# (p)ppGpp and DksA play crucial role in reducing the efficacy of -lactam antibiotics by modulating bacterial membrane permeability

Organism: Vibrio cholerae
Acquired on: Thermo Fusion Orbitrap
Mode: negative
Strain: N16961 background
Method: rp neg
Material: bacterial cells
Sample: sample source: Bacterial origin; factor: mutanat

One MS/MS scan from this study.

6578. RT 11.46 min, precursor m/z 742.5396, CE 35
# tall (>50%)
281.248 [C18H33O2-]
# medium (10-50%)
253.217 [C16H29O2-] 742.542 [precursor]
# short (<10%)
61.031 150.013 207.839 340.803 654.365

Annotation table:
6578 (742.5396): Ion C41H77NO8P-, likely [M-H]- of C41H78NO8P; structure open.
